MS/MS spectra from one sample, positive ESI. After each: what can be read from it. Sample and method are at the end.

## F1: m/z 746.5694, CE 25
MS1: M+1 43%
TOP, >50% | 184.0735 [C5H15NO4P+]
LOW, <5% | 86.0971 [C5H12N+]
ID: Likely formula C41H80NO8P ([M+H]+, ion C41H81NO8P+). Confidence 0.92. Elutes at 8.9 min.

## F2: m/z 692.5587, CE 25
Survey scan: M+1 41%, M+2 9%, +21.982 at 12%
TOP, >50% | 184.0736 [C5H15NO4P+]
LOW, <5% | 86.0971
ID: Lipid PC O-30:0 (C38H78NO7P, [M+H]+); chains and positions are not fixed. Confidence 0.96. Elutes at 9.0 min.

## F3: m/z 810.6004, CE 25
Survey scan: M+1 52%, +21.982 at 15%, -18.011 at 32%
TOP, >50% | 184.0735 [C5H15NO4P+]
LOW, <5% | 86.0971 [C5H12N+], 810.6019 [C46H85NO8P+ (precursor)]
ID: Likely formula C46H84NO8P ([M+H]+, ion C46H85NO8P+). Likely class: Glycerophospholipids. Confidence 1.00. Elutes at 9.0 min.

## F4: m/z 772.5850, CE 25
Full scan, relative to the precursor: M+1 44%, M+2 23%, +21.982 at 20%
TOP, >50% | 184.0736 [C5H15NO4P+]
LOW, <5% | 86.0971 [C5H12N+], 772.5869 [C43H83NO8P+ (precursor)]
ID: Likely formula C43H82NO8P ([M+H]+, ion C43H83NO8P+). Confidence 0.99. Elutes at 9.0 min.

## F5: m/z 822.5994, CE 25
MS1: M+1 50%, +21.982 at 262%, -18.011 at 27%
TOP, >50% | 184.0736 [C5H15NO4P+]
MID, 5-20% | 86.0972 [C5H12N+]
LOW, <5% | 162.9556
ID: Composition C47H85NO8P+; not identified further. Confidence 0.99. Elutes at 9.1 min.

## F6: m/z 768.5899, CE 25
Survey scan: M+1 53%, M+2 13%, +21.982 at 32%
TOP, >50% | 184.0736 [C5H15NO4P+]
MID, 5-20% | 86.0971 [C5H12N+]
LOW, <5% | 768.5922 [C44H83NO7P+ (precursor)]
ID: Composition C44H83NO7P+; not identified further. Confidence 0.96. Elutes at 9.1 min.

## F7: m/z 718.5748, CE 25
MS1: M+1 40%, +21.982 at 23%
TOP, >50% | 184.0735 [C5H15NO4P+]
LOW, <5% | 86.0971, 718.5771 [C40H81NO7P+ (precursor)]
ID: Likely formula C40H80NO7P ([M+H]+, ion C40H81NO7P+). Confidence 0.96. Elutes at 9.2 min.

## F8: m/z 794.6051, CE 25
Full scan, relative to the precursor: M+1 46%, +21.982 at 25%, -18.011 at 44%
TOP, >50% | 184.0736 [C5H15NO4P+]
MID, 5-20% | 86.0971 [C5H12N+]
LOW, <5% | 146.9819
ID: Likely formula C46H84NO7P ([M+H]+, ion C46H85NO7P+). Likely class: Glycerophospholipids. Confidence 0.96. Elutes at 9.2 min.

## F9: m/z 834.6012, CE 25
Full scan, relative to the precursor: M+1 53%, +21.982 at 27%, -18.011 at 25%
TOP, >50% | 184.0735 [C5H15NO4P+]
MID, 5-20% | 86.0971 [C5H12N+]
ID: Likely formula C48H84NO8P ([M+H]+, ion C48H85NO8P+). Likely class: Glycerophospholipids. Confidence 1.00. Elutes at 9.2 min.

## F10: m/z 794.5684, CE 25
TOP, >50% | 184.0736
MID, 5-20% | 86.0971 [C5H12N+]
LOW, <5% | 146.9819
ID: Composition C43H82NNaO8P+; not identified further. Another ion of the same compound would help confirm this. Confidence 0.97. Elutes at 9.2 min.

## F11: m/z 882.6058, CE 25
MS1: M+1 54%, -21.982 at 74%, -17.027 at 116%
TOP, >50% | 605.5516 [C39H73O4+], 699.5339 [C40H76O7P+]
HIGH, 20-50% | 86.0971, 146.9819, 823.5248
MID, 5-20% | 81.0707 [C6H9+], 83.0863 [C6H11+], 95.0863 [C7H11+], 97.1015 [C7H13+], 677.5490, 699.4236, 882.6009 [C45H89NO13P+ (precursor)]
LOW, <5% | 78.0424, 100.9115, 128.8387, 184.0735, 223.0550, 265.2543, 267.2661, 513.2426, 619.1086, 705.0497
ID: Composition C45H89NO13P+; not identified further. Another ion of the same compound would help confirm this. Confidence 0.91. Elutes at 9.3 min.

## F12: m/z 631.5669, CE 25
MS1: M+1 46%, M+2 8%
TOP, >50% | 631.5666 [C41H75O4+ (precursor)]
HIGH, 20-50% | 81.0706 [C6H9+], 95.0861 [C7H11+], 109.1016 [C8H13+]
MID, 5-20% | 83.0862 [C6H11+], 85.1019 [C6H13+], 97.1017 [C7H13+], 107.0861 [C8H11+], 111.1171 [C8H15+], 121.1016 [C9H13+], 123.1172 [C9H15+], 135.1170 [C10H15+], 137.1328 [C10H17+], 291.2681
LOW, <5% | 79.0551 [C6H7+], 93.0704 [C7H9+], 149.1325 [C11H17+], 151.1484 [C11H19+], 161.1327 [C12H17+], 163.1478, 267.2694 [C18H35O+], 609.5359
ID: Likely formula C41H76O5 ([M+H-H2O]+, ion C41H75O4+). Confidence 0.93. Elutes at 9.3 min.

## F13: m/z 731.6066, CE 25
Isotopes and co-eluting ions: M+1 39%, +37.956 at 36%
TOP, >50% | 184.0735 [C5H15NO4P+]
LOW, <5% | 86.0971
ID: Composition C41H84N2O6P+; not identified further. Confidence 1.00. Elutes at 9.4 min.

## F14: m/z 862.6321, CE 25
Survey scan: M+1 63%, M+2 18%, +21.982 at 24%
TOP, >50% | 184.0735 [C5H15NO4P+]
MID, 5-20% | 86.0971 [C5H12N+]
ID: Likely formula C50H88NO8P ([M+H]+, ion C50H89NO8P+). Likely class: Glycerophospholipids. Confidence 0.93. Elutes at 9.4 min.

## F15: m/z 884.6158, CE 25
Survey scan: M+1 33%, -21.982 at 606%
TOP, >50% | 146.9819 [C2H5NaO4P+], 701.5480
HIGH, 20-50% | 86.0971 [C5H12N+], 825.5414, 884.6143 [C50H88NNaO8P+ (precursor)]
MID, 5-20% | 77.9497, 95.0861 [C7H11+], 679.5633, 701.4284
LOW, <5% | 111.1176, 162.0927, 184.0726, 400.4822, 491.4341, 599.4969
ID: Likely formula C50H88NO8P ([M+Na]+, ion C50H88NNaO8P+). Confidence 0.97. Elutes at 9.4 min.

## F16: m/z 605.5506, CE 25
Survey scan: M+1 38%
TOP, >50% | 605.5509 [C39H73O4+ (precursor)]
HIGH, 20-50% | 81.0706 [C6H9+], 95.0861 [C7H11+]
MID, 5-20% | 83.0862 [C6H11+], 85.1019 [C6H13+], 97.1017 [C7H13+], 109.1017 [C8H13+], 111.1173 [C8H15+], 121.1014 [C9H13+], 123.1172 [C9H15+], 135.1170 [C10H15+], 265.2528
LOW, <5% | 79.0549 [C6H7+], 93.0705 [C7H9+], 107.0859 [C8H11+], 137.1330 [C10H17+], 149.1328 [C11H17+], 151.1481 [C11H19+], 165.1643 [C12H21+], 247.2412, 267.2693 [C18H35O+], 341.3057 [C21H41O3+]
ID: Composition C39H73O4+; not identified further. Likely class: Glycerolipids. Confidence 1.00. Elutes at 9.4 min.

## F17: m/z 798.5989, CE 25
TOP, >50% | 184.0736 [C5H15NO4P+]
HIGH, 20-50% | 162.9559
MID, 5-20% | 86.0971 [C5H12N+], 739.4681
ID: Likely formula C45H84NO8P ([M+H]+, ion C45H85NO8P+). Confidence 1.00. Elutes at 9.4 min.

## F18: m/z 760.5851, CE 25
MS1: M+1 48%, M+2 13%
TOP, >50% | 184.0735 [C5H15NO4P+]
LOW, <5% | 86.0971, 760.5850 [C42H83NO8P+ (precursor)]
ID: Likely formula C42H82NO8P ([M+H]+, ion C42H83NO8P+). Confidence 0.94. Elutes at 9.5 min.

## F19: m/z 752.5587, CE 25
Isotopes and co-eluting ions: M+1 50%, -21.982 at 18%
TOP, >50% | 85.1019 [C6H13+], 184.0735 [C5H15NO4P+], 611.5402
MID, 5-20% | 81.0706 [C6H9+], 83.0862 [C6H11+], 95.0862 [C7H11+], 97.1018 [C7H13+], 99.1176 [C7H15+], 356.2954 [C24H38NO+]
LOW, <5% | 86.0971 [C5H12N+], 88.1127 [C5H14N+], 109.1018 [C8H13+], 111.1173 [C8H15+], 113.1330 [C8H17+], 127.1487
ID: Composition C43H79NO7P+; not identified further. Confidence 0.99. Elutes at 9.5 min.

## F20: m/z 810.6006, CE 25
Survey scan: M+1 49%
TOP, >50% | 184.0735 [C5H15NO4P+]
MID, 5-20% | 86.0971 [C5H12N+]
LOW, <5% | 810.5978 [C46H85NO8P+ (precursor)]
ID: Likely formula C46H84NO8P ([M+H]+, ion C46H85NO8P+). Confidence 0.92. Elutes at 9.5 min.

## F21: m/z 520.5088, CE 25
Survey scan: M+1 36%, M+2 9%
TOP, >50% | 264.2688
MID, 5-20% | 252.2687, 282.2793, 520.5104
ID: [M+H-H2O]+ of Cer 18:1;O2/16:0, C34H67NO3 (rule-based lipid annotation). Elutes at 9.5 min.

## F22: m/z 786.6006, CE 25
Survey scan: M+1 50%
TOP, >50% | 184.0735 [C5H15NO4P+]
LOW, <5% | 86.0971, 786.6006 [C44H85NO8P+ (precursor)]
ID: Composition C44H85NO8P+; not identified further. Likely class: Glycerophospholipids. Confidence 1.00. Elutes at 9.5 min.

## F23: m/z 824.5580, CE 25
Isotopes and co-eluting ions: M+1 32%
TOP, >50% | 162.9559 [C2H5KO4P+], 184.0736
HIGH, 20-50% | 86.0972 [C5H12N+], 765.4833, 824.5552 [C44H84KNO8P+ (precursor)]
LOW, <5% | 603.5330, 756.5447
ID: Lipid PC 36:2 (C44H84NO8P, [M+K]+); chains and positions are not fixed. Another ion of the same compound would help confirm this. Confidence 0.90. Elutes at 9.6 min.

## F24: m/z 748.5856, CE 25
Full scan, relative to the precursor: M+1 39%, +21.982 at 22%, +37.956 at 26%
TOP, >50% | 184.0736 [C5H15NO4P+]
LOW, <5% | 86.0971, 748.5963 [C41H83NO8P+ (precursor)]
ID: Lipid: PC 33:0 (C41H82NO8P, [M+H]+). Elutes at 9.7 min.

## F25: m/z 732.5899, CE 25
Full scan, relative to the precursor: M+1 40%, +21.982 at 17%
TOP, >50% | 184.0736 [C5H15NO4P+]
LOW, <5% | 86.0971
ID: Likely formula C41H82NO7P ([M+H]+, ion C41H83NO7P+). Confidence 0.99. Elutes at 9.7 min.

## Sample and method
Organism: Homo sapiens
Instrument: Thermo Q Exactive Orbitrap
Sample metadata: blank or medium control
Strain: RCC4
Medium: DMEM with 10% fetal bovine serum
Material: renal cancer cells
Method: positive ion mode
Genotype: control shRNA (shNC)
Extract: methanol-chloroform lipid extraction
Title: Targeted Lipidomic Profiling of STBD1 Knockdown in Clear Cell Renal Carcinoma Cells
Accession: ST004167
